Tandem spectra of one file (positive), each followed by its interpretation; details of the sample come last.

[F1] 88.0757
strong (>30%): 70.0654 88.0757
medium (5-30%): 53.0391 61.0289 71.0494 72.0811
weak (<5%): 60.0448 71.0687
The ion is C4H10NO+. Observed at 229 s.
Fragment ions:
53.0391 C4H5+ loss of H2O + NH3
60.0448 C2H6NO+ loss of C2H4
70.0654 C4H8N+ loss of H2O
71.0494 C4H7O+ loss of NH3
88.0757 C4H10NO+ (precursor)

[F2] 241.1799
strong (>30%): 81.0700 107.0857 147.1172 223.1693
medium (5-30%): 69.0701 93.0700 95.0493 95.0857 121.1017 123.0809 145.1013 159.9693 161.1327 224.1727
Likely formula C14H24O3 ([M+H]+, ion C14H25O3+). Observed at 230 s.
Fragment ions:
69.0701 C5H9+
81.0700 C6H9+
93.0700 C7H9+
95.0493 C6H7O+
95.0857 C7H11+
107.0857 C8H11+
121.1017 C9H13+
123.0809 C8H11O+
145.1013 C11H13+ loss of C3H12O3
147.1172 C11H15+ loss of C3H10O3
161.1327 C12H17+ loss of C2H8O3
223.1693 C14H23O2+ loss of H2O

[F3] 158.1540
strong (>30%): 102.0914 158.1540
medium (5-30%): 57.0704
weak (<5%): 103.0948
Likely formula C9H19NO ([M+H]+, ion C9H20NO+). Observed at 235 s.
Fragment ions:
57.0704 C4H9+
102.0914 C5H12NO+ loss of C4H8
158.1540 C9H20NO+ (precursor)

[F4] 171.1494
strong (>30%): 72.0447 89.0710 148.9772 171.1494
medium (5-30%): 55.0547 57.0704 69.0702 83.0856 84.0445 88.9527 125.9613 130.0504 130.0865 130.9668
The ion is C9H19N2O+. Observed at 238 s.
Candidates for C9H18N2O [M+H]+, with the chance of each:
3-Cyclohexyl-1,1-dimethylurea, CN(C)C(=O)NC1CCCCC1: 0.38
other: 0.62
Fragment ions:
55.0547 C4H7+
57.0704 C4H9+
69.0702 C5H9+
72.0447 C3H6NO+ loss of C6H13N
83.0856 C6H11+ loss of C3H8N2O
84.0445 C4H6NO+ loss of C5H13N
89.0710 C3H9N2O+ loss of C6H10
171.1494 C9H19N2O+ (precursor)

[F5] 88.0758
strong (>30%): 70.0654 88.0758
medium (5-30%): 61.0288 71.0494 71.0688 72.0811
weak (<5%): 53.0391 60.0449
Likely formula C4H9NO ([M+H]+, ion C4H10NO+). Observed at 239 s.
Candidates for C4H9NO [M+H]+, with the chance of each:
Isobutyramide, CC(C)C(N)=O: 0.38
3-aminobutan-2-one, CC(=O)C(C)N: 0.05
other: 0.57
Fragment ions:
53.0391 C4H5+ loss of H2O + NH3
60.0449 C2H6NO+ loss of C2H4
70.0654 C4H8N+ loss of H2O
71.0494 C4H7O+ loss of NH3
88.0758 C4H10NO+ (precursor)

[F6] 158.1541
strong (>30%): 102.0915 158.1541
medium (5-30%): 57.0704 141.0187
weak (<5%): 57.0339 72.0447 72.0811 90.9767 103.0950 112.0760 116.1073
Likely formula C9H19NO ([M+H]+, ion C9H20NO+). Observed at 245 s.
Fragment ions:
57.0339 C3H5O+
57.0704 C4H9+
72.0447 C3H6NO+ loss of C6H14
72.0811 C4H10N+ loss of C5H10O
102.0915 C5H12NO+ loss of C4H8
116.1073 C6H14NO+ loss of C3H6
158.1541 C9H20NO+ (precursor)

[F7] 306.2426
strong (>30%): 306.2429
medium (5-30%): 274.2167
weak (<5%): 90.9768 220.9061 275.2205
The ion is C19H32NO2+. Observed at 250 s.
Fragment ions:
274.2167 C18H28NO+ loss of CH4O
306.2429 C19H32NO2+ (precursor)

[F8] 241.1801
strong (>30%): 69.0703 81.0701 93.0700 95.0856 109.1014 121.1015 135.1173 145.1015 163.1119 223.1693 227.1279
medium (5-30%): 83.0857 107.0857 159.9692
The ion is C14H25O3+. Observed at 250 s.
Fragment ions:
69.0703 C5H9+
81.0701 C6H9+
83.0857 C6H11+
93.0700 C7H9+
95.0856 C7H11+
107.0857 C8H11+
109.1014 C8H13+
121.1015 C9H13+
135.1173 C10H15+
145.1015 C11H13+ loss of C3H12O3
163.1119 C11H15O+ loss of C3H10O2
223.1693 C14H23O2+ loss of H2O

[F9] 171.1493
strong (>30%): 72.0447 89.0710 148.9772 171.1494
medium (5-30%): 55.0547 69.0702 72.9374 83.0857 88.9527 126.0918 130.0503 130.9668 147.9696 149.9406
The ion is C9H19N2O+. Observed at 259 s.
Candidates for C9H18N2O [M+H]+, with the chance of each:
3-Cyclohexyl-1,1-dimethylurea, CN(C)C(=O)NC1CCCCC1: 0.38
other: 0.62
Fragment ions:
55.0547 C4H7+
69.0702 C5H9+
72.0447 C3H6NO+ loss of C6H13N
83.0857 C6H11+ loss of C3H8N2O
89.0710 C3H9N2O+ loss of C6H10
126.0918 C7H12NO+ loss of C2H7N
171.1494 C9H19N2O+ (precursor)

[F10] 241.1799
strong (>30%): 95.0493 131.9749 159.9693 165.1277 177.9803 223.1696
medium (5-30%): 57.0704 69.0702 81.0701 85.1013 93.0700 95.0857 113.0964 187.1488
Likely formula C14H24O3 ([M+H]+, ion C14H25O3+). Observed at 277 s.
Candidates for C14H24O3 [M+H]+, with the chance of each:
tetradecane-2,5,8-trione, CCCCCCC(=O)CCC(=O)CCC(C)=O: 0.26
other: 0.74
Fragment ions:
57.0704 C4H9+
69.0702 C5H9+
81.0701 C6H9+
85.1013 C6H13+
93.0700 C7H9+
95.0493 C6H7O+
95.0857 C7H11+
113.0964 C7H13O+
165.1277 C11H17O+ loss of C3H8O2
187.1488 C14H19+ loss of 3 H2O
223.1696 C14H23O2+ loss of H2O

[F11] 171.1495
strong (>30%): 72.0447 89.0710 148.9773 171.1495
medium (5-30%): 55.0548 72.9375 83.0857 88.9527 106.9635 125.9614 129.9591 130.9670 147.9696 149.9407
The ion is C9H19N2O+. Observed at 281 s.
Candidates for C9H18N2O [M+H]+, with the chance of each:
3-Cyclohexyl-1,1-dimethylurea, CN(C)C(=O)NC1CCCCC1: 0.38
other: 0.62
Fragment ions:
55.0548 C4H7+
72.0447 C3H6NO+ loss of C6H13N
83.0857 C6H11+ loss of C3H8N2O
89.0710 C3H9N2O+ loss of C6H10
171.1495 C9H19N2O+ (precursor)

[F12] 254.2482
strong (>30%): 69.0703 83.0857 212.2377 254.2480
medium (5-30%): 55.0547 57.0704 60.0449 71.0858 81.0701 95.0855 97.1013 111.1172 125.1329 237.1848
The ion is C16H32NO+. Observed at 282 s.
Fragment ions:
55.0547 C4H7+
57.0704 C4H9+
60.0449 C2H6NO+
69.0703 C5H9+
71.0858 C5H11+
81.0701 C6H9+
83.0857 C6H11+
95.0855 C7H11+
97.1013 C7H13+
111.1172 C8H15+
125.1329 C9H17+
212.2377 C14H30N+ loss of C2H2O
254.2480 C16H32NO+ (precursor)

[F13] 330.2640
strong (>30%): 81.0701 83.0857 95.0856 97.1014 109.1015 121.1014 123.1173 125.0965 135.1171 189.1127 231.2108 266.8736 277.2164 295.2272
Likely formula C18H32O4 ([M+NH4]+, ion C18H36NO4+). Observed at 291 s.
Fragment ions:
81.0701 C6H9+
83.0857 C6H11+
95.0856 C7H11+
97.1014 C7H13+
109.1015 C8H13+
121.1014 C9H13+
123.1173 C9H15+
125.0965 C8H13O+
135.1171 C10H15+
189.1127 C9H17O4+
231.2108 C17H27+ loss of CH9NO4
277.2164 C18H29O2+ loss of 2 H2O + NH3
295.2272 C18H31O3+ loss of H2O + NH3

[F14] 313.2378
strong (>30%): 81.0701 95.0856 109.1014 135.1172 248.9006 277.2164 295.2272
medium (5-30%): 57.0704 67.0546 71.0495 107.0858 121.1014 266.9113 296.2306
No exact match. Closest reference: 8-hydroxy-8-(3-octyloxiran-2-yl)octanoic acid, CCCCCCCCC1OC1C(O)CCCCCCC(=O)O ([M+H-H2O]+ 297.2424), shifted by +15.9949 (+O). 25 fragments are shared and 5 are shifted. That gives C18H33O4+. The formula is firmer than the structure. Observed at 293 s.
Fragment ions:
57.0704 C4H9+
67.0546 C5H7+
71.0495 C4H7O+
81.0701 C6H9+
95.0856 C7H11+
107.0858 C8H11+
109.1014 C8H13+
121.1014 C9H13+
135.1172 C10H15+
277.2164 C18H29O2+ loss of 2 H2O
295.2272 C18H31O3+ loss of H2O

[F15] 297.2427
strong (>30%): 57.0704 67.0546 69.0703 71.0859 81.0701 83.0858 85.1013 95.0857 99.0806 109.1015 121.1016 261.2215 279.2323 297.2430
The ion is C18H33O3+. Observed at 293 s.
Fragment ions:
57.0704 C4H9+
67.0546 C5H7+
69.0703 C5H9+
71.0859 C5H11+
81.0701 C6H9+
83.0858 C6H11+
85.1013 C6H13+
95.0857 C7H11+
99.0806 C6H11O+
109.1015 C8H13+
121.1016 C9H13+
261.2215 C18H29O+ loss of 2 H2O
279.2323 C18H31O2+ loss of H2O
297.2430 C18H33O3+ (precursor)

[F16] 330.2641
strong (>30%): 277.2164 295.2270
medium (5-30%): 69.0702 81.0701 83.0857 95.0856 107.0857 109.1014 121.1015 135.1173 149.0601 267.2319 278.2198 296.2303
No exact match. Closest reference: Protolichesterinic acid, C=C1C(=O)OC(CCCCCCCCCCCCC)C1C(=O)O ([M+NH4]+ 342.2639), shifted by -12.0000 (-C). 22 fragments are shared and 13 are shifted. That gives C18H32O4 ([M+NH4]+). The scaffold is a hypothesis. Observed at 301 s.
Fragment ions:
69.0702 C5H9+
81.0701 C6H9+
83.0857 C6H11+
95.0856 C7H11+
107.0857 C8H11+
109.1014 C8H13+
121.1015 C9H13+
135.1173 C10H15+
149.0601 C9H9O2+
267.2319 C17H31O2+ loss of CH5NO2
277.2164 C18H29O2+ loss of 2 H2O + NH3
295.2270 C18H31O3+ loss of H2O + NH3

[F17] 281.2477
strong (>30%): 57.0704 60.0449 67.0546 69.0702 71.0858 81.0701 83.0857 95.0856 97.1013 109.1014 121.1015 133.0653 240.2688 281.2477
The ion is C18H33O2+. Observed at 305 s.
Candidates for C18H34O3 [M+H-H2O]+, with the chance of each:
10-Oxooctadecanoic acid, CCCCCCCCC(=O)CCCCCCCCC(=O)O: 0.30
FA 18:1+1O, CCCCCCCCC1OC1CCCCCCCC(=O)O: 0.03
other: 0.67
Fragment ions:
57.0704 C4H9+
67.0546 C5H7+
69.0702 C5H9+
71.0858 C5H11+
81.0701 C6H9+
83.0857 C6H11+
95.0856 C7H11+
97.1013 C7H13+
109.1014 C8H13+
121.1015 C9H13+
281.2477 C18H33O2+ (precursor)

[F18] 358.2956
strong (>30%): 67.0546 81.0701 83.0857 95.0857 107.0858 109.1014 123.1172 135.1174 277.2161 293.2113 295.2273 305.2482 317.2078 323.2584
Likely formula C20H36O4 ([M+NH4]+, ion C20H40NO4+). Observed at 305 s.
Fragment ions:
67.0546 C5H7+
81.0701 C6H9+
83.0857 C6H11+
95.0857 C7H11+
107.0858 C8H11+
109.1014 C8H13+
123.1172 C9H15+
135.1174 C10H15+
277.2161 C18H29O2+ loss of C2H11NO2
295.2273 C18H31O3+ loss of C2H9NO
305.2482 C20H33O2+ loss of 2 H2O + NH3
323.2584 C20H35O3+ loss of H2O + NH3

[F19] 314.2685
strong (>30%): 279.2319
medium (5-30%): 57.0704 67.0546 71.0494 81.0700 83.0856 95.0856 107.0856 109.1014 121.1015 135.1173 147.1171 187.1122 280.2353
Likely formula C18H32O3 ([M+NH4]+, ion C18H36NO3+). Observed at 307 s.
Fragment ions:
57.0704 C4H9+
67.0546 C5H7+
71.0494 C4H7O+
81.0700 C6H9+
83.0856 C6H11+
95.0856 C7H11+
107.0856 C8H11+
109.1014 C8H13+
121.1015 C9H13+
135.1173 C10H15+
147.1171 C11H15+
279.2319 C18H31O2+ loss of H2O + NH3

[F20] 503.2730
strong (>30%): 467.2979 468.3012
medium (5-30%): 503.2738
No annotation. Observed at 312 s.

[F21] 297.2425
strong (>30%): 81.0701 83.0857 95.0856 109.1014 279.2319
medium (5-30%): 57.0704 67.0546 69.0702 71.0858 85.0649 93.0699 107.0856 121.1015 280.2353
The ion is C18H33O3+. Observed at 312 s.
Fragment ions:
57.0704 C4H9+
67.0546 C5H7+
69.0702 C5H9+
71.0858 C5H11+
81.0701 C6H9+
83.0857 C6H11+
85.0649 C5H9O+
93.0699 C7H9+
95.0856 C7H11+
107.0856 C8H11+
109.1014 C8H13+
121.1015 C9H13+
279.2319 C18H31O2+ loss of H2O

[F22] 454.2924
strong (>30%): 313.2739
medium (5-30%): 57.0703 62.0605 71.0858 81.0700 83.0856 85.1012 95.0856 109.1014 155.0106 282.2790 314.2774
Fragments are those of a lysophosphatidylethanolamine. Mass fits LPE 16:0, C21H44NO7P, as [M+H]+. Observed at 315 s.
Fragment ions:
57.0703 C4H9+
62.0605 C2H8NO+
71.0858 C5H11+
81.0700 C6H9+
83.0856 C6H11+
85.1012 C6H13+
95.0856 C7H11+
109.1014 C8H13+
155.0106 C3H8O5P+
282.2790 C18H36NO+
313.2739 C19H37O3+

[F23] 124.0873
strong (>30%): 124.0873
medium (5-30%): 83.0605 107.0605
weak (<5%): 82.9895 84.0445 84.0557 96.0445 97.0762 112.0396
The ion is C6H10N3+. Class: Diazines. Observed at 316 s.
Fragment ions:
83.0605 C4H7N2+ loss of C2H3N
84.0557 C3H6N3+ loss of C3H4
97.0762 C5H9N2+ loss of HCN
107.0605 C6H7N2+ loss of NH3
124.0873 C6H10N3+ (precursor)

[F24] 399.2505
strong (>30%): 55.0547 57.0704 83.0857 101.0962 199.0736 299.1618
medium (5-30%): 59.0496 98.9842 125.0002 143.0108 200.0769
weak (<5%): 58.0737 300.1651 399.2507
[M+H]+ of C18H39O7P: Tri(butoxyethyl)phosphate, CCCCOCCOP(=O)(OCCOCCCC)OCCOCCCC. Class: Organic phosphoric acids and derivatives. Observed at 316 s.
Candidates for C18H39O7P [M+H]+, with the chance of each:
Tri(butoxyethyl)phosphate, CCCCOCCOP(=O)(OCCOCCCC)OCCOCCCC: 0.97
other: 0.03
Fragment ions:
55.0547 C4H7+
57.0704 C4H9+
59.0496 C3H7O+
83.0857 C6H11+
98.9842 H4O4P+
101.0962 C6H13O+
125.0002 C2H6O4P+
143.0108 C2H8O5P+
199.0736 C6H16O5P+
299.1618 C12H28O6P+
399.2507 C18H40O7P+ (precursor)

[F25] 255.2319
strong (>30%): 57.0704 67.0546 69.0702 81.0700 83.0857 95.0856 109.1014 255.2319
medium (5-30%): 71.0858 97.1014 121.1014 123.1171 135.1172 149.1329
The ion is C16H31O2+. Observed at 323 s.
Fragment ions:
57.0704 C4H9+
67.0546 C5H7+
69.0702 C5H9+
71.0858 C5H11+
81.0700 C6H9+
83.0857 C6H11+
95.0856 C7H11+
97.1014 C7H13+
109.1014 C8H13+
121.1014 C9H13+
123.1171 C9H15+
135.1172 C10H15+
255.2319 C16H31O2+ (precursor)

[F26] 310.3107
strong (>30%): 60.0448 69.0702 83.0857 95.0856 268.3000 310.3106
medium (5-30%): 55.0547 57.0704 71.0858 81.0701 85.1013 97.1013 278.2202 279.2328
The ion is C20H40NO+. Observed at 324 s.
Fragment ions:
55.0547 C4H7+
57.0704 C4H9+
60.0448 C2H6NO+
69.0702 C5H9+
71.0858 C5H11+
81.0701 C6H9+
83.0857 C6H11+
85.1013 C6H13+
95.0856 C7H11+
97.1013 C7H13+
268.3000 C18H38N+ loss of C2H2O
310.3106 C20H40NO+ (precursor)

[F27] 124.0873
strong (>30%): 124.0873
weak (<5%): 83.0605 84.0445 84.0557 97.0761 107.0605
The ion is C6H10N3+. Class: Diazines. Observed at 327 s.
Fragment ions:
83.0605 C4H7N2+ loss of C2H3N
84.0557 C3H6N3+ loss of C3H4
97.0761 C5H9N2+ loss of HCN
107.0605 C6H7N2+ loss of NH3
124.0873 C6H10N3+ (precursor)

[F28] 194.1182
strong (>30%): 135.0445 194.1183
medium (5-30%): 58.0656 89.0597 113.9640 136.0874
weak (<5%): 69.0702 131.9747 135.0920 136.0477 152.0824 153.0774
The ion is C11H16NO2+. Observed at 330 s.
Candidates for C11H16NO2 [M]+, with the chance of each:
(4-carboxyphenyl)methyl-trimethylazanium, C[N+](C)(C)Cc1ccc(C(=O)O)cc1: 0.41
other: 0.59
Fragment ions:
58.0656 C3H8N+
69.0702 C5H9+
135.0445 C8H7O2+ loss of C3H9N
194.1183 C11H16NO2+ (precursor)

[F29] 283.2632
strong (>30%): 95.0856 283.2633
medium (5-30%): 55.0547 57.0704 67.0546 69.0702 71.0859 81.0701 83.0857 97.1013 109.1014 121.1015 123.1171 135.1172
Likely formula C18H34O2 ([M+H]+, ion C18H35O2+). Observed at 332 s.
Fragment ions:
55.0547 C4H7+
57.0704 C4H9+
67.0546 C5H7+
69.0702 C5H9+
71.0859 C5H11+
81.0701 C6H9+
83.0857 C6H11+
95.0856 C7H11+
97.1013 C7H13+
109.1014 C8H13+
121.1015 C9H13+
123.1171 C9H15+
135.1172 C10H15+
283.2633 C18H35O2+ (precursor)

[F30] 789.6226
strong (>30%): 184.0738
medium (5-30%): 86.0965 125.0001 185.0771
No annotation. Observed at 334 s.

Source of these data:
Organism: Mus musculus
Instrument: Q Exactive
Material: blood plasma
Time: 10 weeks
Project: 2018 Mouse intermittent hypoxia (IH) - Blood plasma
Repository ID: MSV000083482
